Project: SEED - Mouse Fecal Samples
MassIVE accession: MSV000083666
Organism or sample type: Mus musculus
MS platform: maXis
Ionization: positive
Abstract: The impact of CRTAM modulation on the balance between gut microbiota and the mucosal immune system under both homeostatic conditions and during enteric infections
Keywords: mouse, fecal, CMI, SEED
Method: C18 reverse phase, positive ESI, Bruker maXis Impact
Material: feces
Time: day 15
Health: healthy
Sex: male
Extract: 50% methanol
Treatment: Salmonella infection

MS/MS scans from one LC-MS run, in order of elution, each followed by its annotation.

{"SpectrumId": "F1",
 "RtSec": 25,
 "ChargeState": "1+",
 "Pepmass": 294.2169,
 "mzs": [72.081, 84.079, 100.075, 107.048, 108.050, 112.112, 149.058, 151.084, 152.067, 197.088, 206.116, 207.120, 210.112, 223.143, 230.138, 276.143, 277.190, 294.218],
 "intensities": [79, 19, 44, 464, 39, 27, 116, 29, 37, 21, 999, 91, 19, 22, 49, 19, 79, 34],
 "annotation": ["C4H10N+", "", "C5H10NO+ loss of C11H18N2O", "C7H7O+ loss of C9H21N3O", "", "", "C9H9O2+ loss of C7H19N3", "", "", "", "C12H16NO2+ loss of C4H12N2", "", "", "", "", "", "C16H25N2O2+ loss of NH3", "precursor"]}
Call: Composition C16H28N3O2+; not identified further. Estimated probability 0.96.

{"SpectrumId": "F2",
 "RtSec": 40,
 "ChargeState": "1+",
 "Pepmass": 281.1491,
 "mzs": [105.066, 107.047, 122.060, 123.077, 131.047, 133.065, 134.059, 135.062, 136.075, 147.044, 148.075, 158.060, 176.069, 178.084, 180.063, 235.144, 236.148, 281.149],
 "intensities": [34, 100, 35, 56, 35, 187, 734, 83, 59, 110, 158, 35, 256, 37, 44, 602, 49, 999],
 "annotation": ["", "", "C7H8NO+ loss of C7H13NO3", "", "", "C9H9O+ loss of C5H12N2O3", "C8H8NO+ loss of C6H13NO3", "", "C8H10NO+ loss of C6H11NO3", "C9H7O2+ loss of C5H14N2O2", "C9H10NO+ loss of C5H11NO3", "", "C10H10NO2+ loss of C4H11NO2", "C10H12NO2+ loss of C4H9NO2", "C9H10NO3+ loss of C5H11NO", "C13H19N2O2+ loss of CH2O2", "", "precursor"]}
Call: Best ion formula, uncertain: C14H21N2O4+. Estimated probability 0.90.
Structure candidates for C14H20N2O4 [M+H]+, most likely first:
- CCC(C)C(N=Cc1c(CO)cnc(C)c1O)C(=O)O 0.17
- Val-Tyr, CC(C)C(N)C(=O)NC(Cc1ccc(O)cc1)C(=O)O 0.03
- not listed 0.80

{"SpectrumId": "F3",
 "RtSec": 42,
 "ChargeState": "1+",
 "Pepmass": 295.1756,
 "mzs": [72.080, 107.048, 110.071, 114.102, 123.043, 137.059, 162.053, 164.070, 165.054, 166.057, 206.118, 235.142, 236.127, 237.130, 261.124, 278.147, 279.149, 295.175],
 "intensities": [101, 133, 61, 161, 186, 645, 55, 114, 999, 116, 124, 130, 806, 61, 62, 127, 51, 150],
 "annotation": ["C4H10N+", "C7H7O+ loss of C7H16N4O2", "C5H8N3+ loss of C9H15NO3", "C5H12N3+ loss of C9H11NO3", "C7H7O2+ loss of C7H16N4O", "C8H9O2+ loss of C6H14N4O", "C9H8NO2+ loss of C5H15N3O", "C9H10NO2+ loss of C5H13N3O", "C9H9O3+ loss of C5H14N4", "", "", "C13H19N2O2+ loss of CH4N2O", "C13H18NO3+ loss of CH5N3", "", "", "C14H20N3O3+ loss of NH3", "", "precursor"]}
Call: Ion C14H23N4O3+, likely [M+H]+ of C14H22N4O3; structure open. Estimated probability 0.85.
Structure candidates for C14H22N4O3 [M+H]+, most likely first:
- N=C(N)NCCCCNC(=O)CCc1cc(O)cc(O)c1 (in silico) 0.17
- not listed 0.83

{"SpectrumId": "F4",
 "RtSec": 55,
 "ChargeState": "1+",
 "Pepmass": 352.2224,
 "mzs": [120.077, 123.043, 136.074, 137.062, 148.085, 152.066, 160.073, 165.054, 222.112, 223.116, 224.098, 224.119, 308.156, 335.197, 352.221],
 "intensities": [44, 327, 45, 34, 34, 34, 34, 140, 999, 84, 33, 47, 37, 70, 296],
 "annotation": ["", "C7H7O2+", "", "", "", "", "", "C9H9O3+ loss of C9H21N3O", "C12H16NO3+ loss of C6H14N2O", "", "", "", "", "C18H27N2O4+ loss of NH3", "precursor"]}
Call: Ion C18H30N3O4+, likely [M+H]+ of C18H29N3O4; structure open. Estimated probability 0.92.
Structure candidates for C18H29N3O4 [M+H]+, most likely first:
- CC(=O)NCCCCNCCCNC(=O)CCc1ccc(O)c(O)c1 (in silico) 0.15
- CC(=O)NCCCNCCCCNC(=O)CCc1ccc(O)c(O)c1 (in silico) 0.06
- not listed 0.79

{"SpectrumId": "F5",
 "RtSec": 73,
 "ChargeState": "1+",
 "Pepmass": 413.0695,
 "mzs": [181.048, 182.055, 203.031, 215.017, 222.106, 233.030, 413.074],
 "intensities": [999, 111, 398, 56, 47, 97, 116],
 "annotation": ["C9H9O4+", "C9H10O4+•", "C9H8NaO4+", "C8H7O7+ loss of C7H11NaO5", "", "", ""]}
Call: Ion C15H18NaO12+, likely [M+Na]+ of C15H18O12; structure open. Estimated probability 0.97.
Structure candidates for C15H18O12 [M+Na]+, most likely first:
- COc1cc(C(=O)OC(C(=O)O)C(O)C(O)C(O)C(=O)O)cc(OC)c1O (in silico) 0.18
- not listed 0.82

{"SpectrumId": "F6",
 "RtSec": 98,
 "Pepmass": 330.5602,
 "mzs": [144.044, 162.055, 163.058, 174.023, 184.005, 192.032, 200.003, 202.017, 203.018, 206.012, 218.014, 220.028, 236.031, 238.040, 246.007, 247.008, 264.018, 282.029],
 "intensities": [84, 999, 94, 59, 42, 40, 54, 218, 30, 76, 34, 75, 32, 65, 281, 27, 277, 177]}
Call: Unassigned.

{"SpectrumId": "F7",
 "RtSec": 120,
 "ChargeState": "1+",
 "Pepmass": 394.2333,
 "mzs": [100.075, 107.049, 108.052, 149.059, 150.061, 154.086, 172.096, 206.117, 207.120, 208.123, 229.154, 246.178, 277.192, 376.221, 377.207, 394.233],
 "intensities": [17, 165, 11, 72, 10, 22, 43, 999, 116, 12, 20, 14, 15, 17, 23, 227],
 "annotation": ["", "C7H7O+", "", "C9H9O2+", "", "", "C8H14NO3+", "C12H16NO2+ loss of C8H16N2O3", "", "", "", "", "", "", "", "precursor"]}
Call: Ion C20H32N3O5+, likely [M+H]+ of C20H31N3O5; structure open. Estimated probability 0.96.
Structure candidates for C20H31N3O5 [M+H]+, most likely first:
- O=C(O)CCC(=O)NCCCCNCCCNC(=O)CCc1ccc(O)cc1 (in silico) 0.23
- not listed 0.77

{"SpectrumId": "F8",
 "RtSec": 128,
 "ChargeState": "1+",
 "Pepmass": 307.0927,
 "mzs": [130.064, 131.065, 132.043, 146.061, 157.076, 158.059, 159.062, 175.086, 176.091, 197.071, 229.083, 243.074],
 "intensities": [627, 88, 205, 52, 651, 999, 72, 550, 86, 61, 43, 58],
 "annotation": ["C9H8N+ loss of C5H7NO6", "", "C8H6NO+ loss of C6H9NO5", "", "C10H9N2+ loss of C4H6O6", "C10H8NO+ loss of C4H7NO5", "", "C10H11N2O+ loss of C4H4O5", "", "", "", "C13H11N2O3+ loss of CH2O2 + H2O"]}
Call: Ion C14H15N2O6+, likely [M+H]+ of C14H14N2O6; structure open. Estimated probability 0.95.

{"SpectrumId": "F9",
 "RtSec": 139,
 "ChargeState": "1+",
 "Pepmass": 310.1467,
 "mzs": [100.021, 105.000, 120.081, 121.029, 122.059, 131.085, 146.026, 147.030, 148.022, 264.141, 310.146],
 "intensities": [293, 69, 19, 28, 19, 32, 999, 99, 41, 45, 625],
 "annotation": ["C4H6NS+", "C3H5O2S+", "", "", "", "", "C5H8NO2S+ loss of C11H16O", "", "", "C15H22NOS+ loss of CH2O2", "precursor"]}
Call: Ion C16H24NO3S+; neutral C16H23NO3S, RDBE 6; structure open.

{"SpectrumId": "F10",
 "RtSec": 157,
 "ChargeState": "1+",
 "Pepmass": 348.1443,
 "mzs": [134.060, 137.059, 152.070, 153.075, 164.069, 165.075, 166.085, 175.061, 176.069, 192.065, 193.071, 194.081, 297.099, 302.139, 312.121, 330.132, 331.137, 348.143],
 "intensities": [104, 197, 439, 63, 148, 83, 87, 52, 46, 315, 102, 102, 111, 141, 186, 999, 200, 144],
 "annotation": ["C8H8NO+", "C8H9O2+", "C8H10NO2+ loss of C10H12O4", "", "C9H10NO2+ loss of C9H12O4", "C6H13O5+ loss of C12H9NO", "C9H12NO2+ loss of C9H10O4", "", "C10H10NO2+ loss of C8H12O4", "C10H10NO3+ loss of C8H12O3", "", "C10H12NO3+ loss of C8H10O3", "C17H15NO4+•", "C17H20NO4+ loss of CH2O2", "C18H18NO4+ loss of 2 H2O", "C18H20NO5+ loss of H2O", "", "precursor"]}
Call: Ion C18H22NO6+, likely [M+H]+ of C18H21NO6; structure open. Estimated probability 0.92.

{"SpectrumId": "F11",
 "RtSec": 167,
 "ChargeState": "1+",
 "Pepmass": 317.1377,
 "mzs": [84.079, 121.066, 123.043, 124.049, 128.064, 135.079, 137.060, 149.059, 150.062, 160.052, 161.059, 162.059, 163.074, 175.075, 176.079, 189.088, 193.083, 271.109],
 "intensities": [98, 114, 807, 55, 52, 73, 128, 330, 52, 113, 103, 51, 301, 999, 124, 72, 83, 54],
 "annotation": ["", "", "C7H7O2+ loss of C11H14O3", "", "", "C9H11O+ loss of C9H10O4", "C8H9O2+ loss of C10H12O3", "C9H9O2+ loss of C9H12O3", "", "C10H8O2+•", "C10H9O2+ loss of C8H12O3", "", "C10H11O2+ loss of C8H10O3", "C11H11O2+ loss of C7H10O3", "", "", "", ""]}
Call: Composition C18H21O5+; not identified further. Estimated probability 0.98.

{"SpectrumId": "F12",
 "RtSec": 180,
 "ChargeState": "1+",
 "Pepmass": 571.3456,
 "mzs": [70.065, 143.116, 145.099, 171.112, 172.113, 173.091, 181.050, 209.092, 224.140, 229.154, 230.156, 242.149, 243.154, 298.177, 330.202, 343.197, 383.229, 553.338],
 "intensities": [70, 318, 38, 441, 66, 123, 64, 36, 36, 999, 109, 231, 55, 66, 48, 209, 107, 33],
 "annotation": ["C4H8N+", "C7H15N2O+", "", "C8H15N2O2+", "", "C7H13N2O3+", "", "", "", "C11H21N2O3+", "", "C11H20N3O3+", "", "C19H24NO2+", "C15H28N3O5+", "", "", ""]}
Call: Ion C26H47N6O8+, likely [M+H]+ of C26H46N6O8; structure open. Estimated probability 0.94.
Structure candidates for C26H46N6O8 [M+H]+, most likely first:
- CCC(C)C(NC(=O)C1CCCN1C(=O)C(NC(=O)C(C)NC(=O)C(NC(=O)C(C)N)C(C)C)C(C)O)C(=O)O (in silico) 0.14
- not listed 0.86

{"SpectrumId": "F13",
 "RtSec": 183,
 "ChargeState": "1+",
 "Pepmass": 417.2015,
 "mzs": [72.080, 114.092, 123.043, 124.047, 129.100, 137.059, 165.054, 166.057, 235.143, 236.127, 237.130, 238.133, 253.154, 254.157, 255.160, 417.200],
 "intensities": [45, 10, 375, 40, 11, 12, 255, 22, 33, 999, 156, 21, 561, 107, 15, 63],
 "annotation": ["C4H10N+", "", "C7H7O2+", "", "", "", "C9H9O3+", "", "", "C13H18NO3+ loss of C9H11NO3", "", "", "C13H21N2O3+ loss of C9H8O3", "", "", "precursor"]}
Call: Ion C22H29N2O6+, likely [M+H]+ of C22H28N2O6; structure open. Estimated probability 0.97.
Structure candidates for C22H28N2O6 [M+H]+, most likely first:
- O=C(CCc1ccc(O)c(O)c1)NCCCCNC(=O)CCc1ccc(O)c(O)c1 (in silico) 0.21
- O=C(CCc1ccc(O)cc1O)NCCCCNC(=O)CCc1ccc(O)cc1O 0.04
- not listed 0.75

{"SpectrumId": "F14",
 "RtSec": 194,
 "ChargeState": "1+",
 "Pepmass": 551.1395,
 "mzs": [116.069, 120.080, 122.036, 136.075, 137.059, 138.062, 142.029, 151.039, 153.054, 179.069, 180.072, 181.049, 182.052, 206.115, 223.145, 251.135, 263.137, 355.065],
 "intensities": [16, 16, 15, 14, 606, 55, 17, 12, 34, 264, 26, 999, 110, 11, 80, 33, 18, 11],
 "annotation": ["", "", "", "", "C8H9O2+", "", "", "", "", "C10H11O3+", "", "C9H9O4+", "", "", "", "", "", ""]}
Call: Composition C25H27O14+; not identified further. Estimated probability 0.97.

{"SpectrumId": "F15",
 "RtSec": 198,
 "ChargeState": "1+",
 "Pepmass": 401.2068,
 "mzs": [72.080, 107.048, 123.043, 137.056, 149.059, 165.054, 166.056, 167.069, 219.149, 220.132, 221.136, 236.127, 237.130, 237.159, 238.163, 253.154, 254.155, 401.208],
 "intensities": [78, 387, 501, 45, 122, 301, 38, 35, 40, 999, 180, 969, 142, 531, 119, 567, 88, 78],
 "annotation": ["C4H10N+", "C7H7O+", "C7H7O2+", "", "C9H9O2+", "C9H9O3+", "", "", "C13H19N2O+ loss of C9H10O4", "C13H18NO2+ loss of C9H11NO3", "", "C13H18NO3+ loss of C9H11NO2", "", "C13H21N2O2+ loss of C9H8O3", "", "C13H21N2O3+ loss of C9H8O2", "", "precursor"]}
Call: Ion C22H29N2O5+, likely [M+H]+ of C22H28N2O5; structure open. Estimated probability 0.98.
Structure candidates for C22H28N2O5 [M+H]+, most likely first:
- O=C(CCc1ccc(O)cc1)NCCCCNC(=O)CCc1ccc(O)c(O)c1 (in silico) 0.22
- not listed 0.78

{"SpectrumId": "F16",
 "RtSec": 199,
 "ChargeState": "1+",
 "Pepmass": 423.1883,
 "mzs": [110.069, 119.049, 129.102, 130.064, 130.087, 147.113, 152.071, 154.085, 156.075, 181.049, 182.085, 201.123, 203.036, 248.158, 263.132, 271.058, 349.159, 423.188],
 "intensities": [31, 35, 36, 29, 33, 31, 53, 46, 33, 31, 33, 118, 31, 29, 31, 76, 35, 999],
 "annotation": ["", "C8H7O+", "C6H13N2O+", "C9H8N+", "", "", "", "C8H12NO2+", "", "C9H9O4+", "", "", "", "", "", "", "", "precursor"]}
Call: Ion C22H28N2NaO5+, likely [M+Na]+ of C22H28N2O5; structure open. Another ion of the same compound would help confirm this. Estimated probability 0.92.

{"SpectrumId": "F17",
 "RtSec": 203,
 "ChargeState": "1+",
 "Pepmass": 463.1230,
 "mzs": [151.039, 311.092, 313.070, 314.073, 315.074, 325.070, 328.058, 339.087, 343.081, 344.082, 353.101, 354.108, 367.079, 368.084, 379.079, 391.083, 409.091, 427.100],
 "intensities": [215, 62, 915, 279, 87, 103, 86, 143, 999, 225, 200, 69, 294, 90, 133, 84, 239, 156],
 "annotation": ["C8H7O3+", "", "C17H13O6+ loss of C5H10O5", "", "", "C18H13O6+ loss of C4H10O5", "", "", "C18H15O7+ loss of C4H8O4", "", "C20H17O6+ loss of C2H6O5", "", "C20H15O7+ loss of C2H8O4", "", "C21H15O7+ loss of CH8O4", "", "C22H17O8+ loss of 3 H2O", "C22H19O9+ loss of 2 H2O"]}
Call: Composition C22H23O11+; not identified further. Estimated probability 1.00.

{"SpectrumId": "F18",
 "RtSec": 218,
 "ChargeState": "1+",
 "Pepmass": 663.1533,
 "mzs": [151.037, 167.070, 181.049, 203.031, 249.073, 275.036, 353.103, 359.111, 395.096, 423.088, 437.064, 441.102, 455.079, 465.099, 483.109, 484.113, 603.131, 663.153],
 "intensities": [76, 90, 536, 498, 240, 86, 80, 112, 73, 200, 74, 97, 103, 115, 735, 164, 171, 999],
 "annotation": ["C8H7O3+", "C9H11O3+", "C9H9O4+", "C9H8NaO4+", "", "C8H12NaO9+", "C11H22NaO11+", "C19H19O7+", "C18H19O10+", "", "C17H18NaO12+", "C19H21O12+", "", "", "", "", "", "precursor"]}
Call: Ion C28H32NaO17+, likely [M+Na]+ of C28H32O17; structure open. Estimated probability 0.93.

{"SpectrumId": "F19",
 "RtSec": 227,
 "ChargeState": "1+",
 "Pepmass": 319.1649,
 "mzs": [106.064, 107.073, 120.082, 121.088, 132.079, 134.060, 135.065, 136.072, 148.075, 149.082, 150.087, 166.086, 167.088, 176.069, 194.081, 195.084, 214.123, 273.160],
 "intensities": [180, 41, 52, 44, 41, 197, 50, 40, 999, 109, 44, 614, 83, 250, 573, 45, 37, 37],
 "annotation": ["C7H8N+", "", "", "", "", "C8H8NO+ loss of C9H15NO3", "", "", "C9H10NO+ loss of C8H13NO3", "", "", "C9H12NO2+ loss of C8H11NO2", "", "C10H10NO2+ loss of C7H13NO2", "C10H12NO3+ loss of C7H11NO", "", "", ""]}
Call: Ion C17H23N2O4+, likely [M+H]+ of C17H22N2O4; structure open. Estimated probability 0.88.

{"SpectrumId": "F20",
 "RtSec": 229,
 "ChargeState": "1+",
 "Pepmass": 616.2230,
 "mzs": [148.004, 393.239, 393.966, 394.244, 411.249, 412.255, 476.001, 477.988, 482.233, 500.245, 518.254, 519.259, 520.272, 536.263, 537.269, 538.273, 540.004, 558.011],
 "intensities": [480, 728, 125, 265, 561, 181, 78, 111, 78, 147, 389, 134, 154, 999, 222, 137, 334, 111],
 "annotation": ["C2H7NNaO3S+", "", "", "", "", "", "", "", "", "", "C26H41NNaO6S+ loss of H2O4S", "", "", "C26H43NNaO7S+ loss of SO3", "", "C26H43NaO10+•", "", ""]}
Call: Ion C26H43NNaO10S2+, likely [M+Na]+ of C26H43NO10S2; structure open. Estimated probability 0.95.

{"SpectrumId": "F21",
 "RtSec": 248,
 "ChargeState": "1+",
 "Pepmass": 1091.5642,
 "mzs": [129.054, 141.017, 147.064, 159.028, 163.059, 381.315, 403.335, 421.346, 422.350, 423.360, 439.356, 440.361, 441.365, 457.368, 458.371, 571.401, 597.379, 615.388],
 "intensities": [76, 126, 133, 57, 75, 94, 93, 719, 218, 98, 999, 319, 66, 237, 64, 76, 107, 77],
 "annotation": ["C6H9O3+", "C6H5O4+", "C6H11O4+", "C6H7O5+", "C6H11O5+", "C27H41O+", "C30H43+", "C30H45O+", "", "C30H47O+", "C30H47O2+", "", "", "C30H49O3+", "", "", "", ""]}
Call: Ion C53H87O23+, likely [M+H]+ of C53H86O23; structure open. Estimated probability 0.99.
Structure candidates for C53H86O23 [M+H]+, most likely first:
- Kudzusaponin SA3, CC1OC(OC2C(OC3C(OC4CCC5(C)C(CCC6(C)C5CC=C5C7CC(C)(C)C(O)C(OC8OCC(O)C(O)C8O)C7(C)CCC56C)C4(C)CO)OC(C(=O)O)C(O)C3O)OC(CO)C(O)C2O)C(O)C(O)C1O 0.16
- not listed 0.84

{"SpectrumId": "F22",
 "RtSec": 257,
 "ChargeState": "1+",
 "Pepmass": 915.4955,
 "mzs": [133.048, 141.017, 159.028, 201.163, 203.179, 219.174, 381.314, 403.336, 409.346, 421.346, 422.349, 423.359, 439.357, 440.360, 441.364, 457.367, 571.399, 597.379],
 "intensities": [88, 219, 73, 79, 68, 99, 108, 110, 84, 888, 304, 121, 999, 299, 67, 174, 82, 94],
 "annotation": ["C5H9O4+", "C6H5O4+", "C6H7O5+", "C15H21+", "C15H23+", "C15H23O+", "C27H41O+", "C30H43+", "C29H45O+", "C30H45O+", "", "C30H47O+", "C30H47O2+", "", "", "C30H49O3+", "", ""]}
Call: Ion C46H75O18+, likely [M+H]+ of C46H74O18; structure open. Estimated probability 0.98.

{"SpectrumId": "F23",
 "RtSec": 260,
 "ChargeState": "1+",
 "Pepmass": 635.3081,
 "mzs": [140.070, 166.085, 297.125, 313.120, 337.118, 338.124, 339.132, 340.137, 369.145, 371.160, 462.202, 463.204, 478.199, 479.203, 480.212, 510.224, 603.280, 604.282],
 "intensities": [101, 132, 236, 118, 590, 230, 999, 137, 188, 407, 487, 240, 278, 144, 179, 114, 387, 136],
 "annotation": ["C7H10NO2+", "C9H12NO2+", "C22H17O+", "C22H17O2+", "C19H17N2O4+", "C19H18N2O4+•", "C19H19N2O4+", "", "", "", "", "", "C31H28NO4+ loss of C3H15N3O4", "C28H31O7+ loss of C6H12N4O", "", "", "C33H39N4O7+ loss of CH4O", ""]}
Call: Ion C34H43N4O8+, likely [M+H]+ of C34H42N4O8; structure open. Estimated probability 0.96.
Structure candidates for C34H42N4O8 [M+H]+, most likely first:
- CCC1=C(C)C(Cc2[nH]c(C3c4[nH]c(CC5NC(=O)C(C)=C5CCO)c(C)c4C(=O)C3C(=O)OC)c(CCC(=O)O)c2C)NC1=O (in silico) 0.21
- not listed 0.79

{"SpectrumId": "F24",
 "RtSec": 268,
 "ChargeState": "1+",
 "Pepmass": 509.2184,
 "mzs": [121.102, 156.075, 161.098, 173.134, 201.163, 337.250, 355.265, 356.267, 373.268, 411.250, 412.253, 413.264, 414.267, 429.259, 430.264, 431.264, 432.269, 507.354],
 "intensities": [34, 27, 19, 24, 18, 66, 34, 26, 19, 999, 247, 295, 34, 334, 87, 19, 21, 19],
 "annotation": ["", "", "", "", "", "", "", "", "", "C24H36NaO4+ loss of H2O4S", "", "C24H38NaO4+ loss of O4S", "", "C24H38NaO5+ loss of SO3", "", "", "", ""]}
Call: Level 3: related to the [M+Na]+ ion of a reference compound, CC(CCC(=O)O)C1CCC2C3C(O)CC4CC(OS(=O)(=O)O)CCC4(C)C3CC(O)C12C, with -H2 (-2.0157 Da). 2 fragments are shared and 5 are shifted. Likely C24H38O8S, observed as [M+Na]+. Suggests two fewer hydrogens (one more ring or double bond). The scaffold is a hypothesis.

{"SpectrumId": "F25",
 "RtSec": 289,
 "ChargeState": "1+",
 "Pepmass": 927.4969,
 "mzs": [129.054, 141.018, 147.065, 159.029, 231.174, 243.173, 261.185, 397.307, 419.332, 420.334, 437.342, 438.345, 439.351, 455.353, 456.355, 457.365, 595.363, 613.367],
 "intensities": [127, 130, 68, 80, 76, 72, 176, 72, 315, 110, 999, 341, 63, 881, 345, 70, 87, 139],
 "annotation": ["C6H9O3+", "C6H5O4+", "C6H11O4+", "C6H7O5+", "C16H23O+", "C17H23O+", "C17H25O2+", "C27H41O2+", "C23H47O6+", "", "C30H45O2+", "", "", "", "", "C30H49O3+", "", "C36H53O8+"]}
Call: Ion C47H75O18+, likely [M+H]+ of C47H74O18; structure open. Estimated probability 0.94.

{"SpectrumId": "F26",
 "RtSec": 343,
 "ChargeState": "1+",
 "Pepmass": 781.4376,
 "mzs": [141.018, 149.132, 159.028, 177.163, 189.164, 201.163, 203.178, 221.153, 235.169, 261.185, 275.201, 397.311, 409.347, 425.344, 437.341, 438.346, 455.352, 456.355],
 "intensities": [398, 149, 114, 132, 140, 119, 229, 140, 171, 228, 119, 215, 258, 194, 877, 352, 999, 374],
 "annotation": ["C6H5O4+", "C11H17+", "C6H7O5+", "C13H21+", "C14H21+", "C15H21+", "C15H23+", "C14H21O2+", "C15H23O2+", "C17H25O2+", "", "C27H41O2+", "C29H45O+", "", "C30H45O2+", "", "C30H47O3+", ""]}
Call: Ion C41H65O14+, likely [M+H]+ of C41H64O14; structure open. Estimated probability 0.86.

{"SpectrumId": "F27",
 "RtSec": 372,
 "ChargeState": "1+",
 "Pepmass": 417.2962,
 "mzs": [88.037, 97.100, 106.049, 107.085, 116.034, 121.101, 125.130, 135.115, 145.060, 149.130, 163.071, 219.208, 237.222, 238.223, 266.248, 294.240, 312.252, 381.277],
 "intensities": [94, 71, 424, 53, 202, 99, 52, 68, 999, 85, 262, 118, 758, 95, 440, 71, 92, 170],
 "annotation": ["", "C7H13+", "C3H8NO3+", "C8H11+", "C4H6NO3+", "C9H13+", "", "C10H15+", "C5H9N2O3+", "", "C5H11N2O4+", "C16H27+ loss of C5H14N2O6", "C16H29O+ loss of C5H12N2O5", "", "", "C18H32NO2+ loss of C3H9NO4", "C18H34NO3+ loss of C3H7NO3", ""]}
Call: Ion C21H41N2O6+, likely [M+H]+ of C21H40N2O6; structure open. Estimated probability 0.93.
Structure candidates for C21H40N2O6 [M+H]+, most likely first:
- CCCCCCCCCCCCCC(O)CC(=O)NCC(=O)NC(CO)C(=O)O (in silico) 0.13
- CC(C)CCCCCCCCCCC(O)CC(=O)NCC(=O)NC(CO)C(=O)O (in silico) 0.07
- not listed 0.80

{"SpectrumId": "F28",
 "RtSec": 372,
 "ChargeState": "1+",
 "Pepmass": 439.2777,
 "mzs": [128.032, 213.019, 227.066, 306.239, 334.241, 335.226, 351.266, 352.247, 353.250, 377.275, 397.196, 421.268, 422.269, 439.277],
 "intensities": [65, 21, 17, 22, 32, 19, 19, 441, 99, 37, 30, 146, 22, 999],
 "annotation": ["C3H7NNaO3+", "", "", "", "", "", "", "C20H34NO4+ loss of CH6NNaO2", "", "C20H38N2NaO3+ loss of CH2O3", "", "", "", "precursor"]}
Call: Ion C21H40N2NaO6+, likely [M+Na]+ of C21H40N2O6; structure open. Estimated probability 0.94.
Structure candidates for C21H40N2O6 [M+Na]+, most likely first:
- CCCCCCCCCCCCCC(O)CC(=O)NCC(=O)NC(CO)C(=O)O (in silico) 0.07
- CC(C)CCCCCCCCCCC(O)CC(=O)NCC(=O)NC(CO)C(=O)O (in silico) 0.05
- not listed 0.88

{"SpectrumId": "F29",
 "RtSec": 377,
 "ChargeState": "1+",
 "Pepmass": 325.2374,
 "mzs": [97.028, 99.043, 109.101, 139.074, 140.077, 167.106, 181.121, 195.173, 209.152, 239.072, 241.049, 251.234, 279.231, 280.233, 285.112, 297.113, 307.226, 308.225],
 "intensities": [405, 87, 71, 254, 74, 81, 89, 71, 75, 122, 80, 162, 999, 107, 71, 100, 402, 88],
 "annotation": ["C5H5O2+", "C5H7O2+", "C8H13+", "C8H11O2+ loss of C11H22O2", "", "C10H15O2+ loss of C9H18O2", "C11H17O2+ loss of C8H16O2", "C13H23O+ loss of C6H10O3", "C13H21O2+ loss of C6H12O2", "", "", "C17H31O+ loss of C2H2O3", "C18H31O2+ loss of CH2O2", "", "", "", "C19H31O3+ loss of H2O", ""]}
Call: Ion C19H33O4+, likely [M+H]+ of C19H32O4; structure open. Estimated probability 0.86.
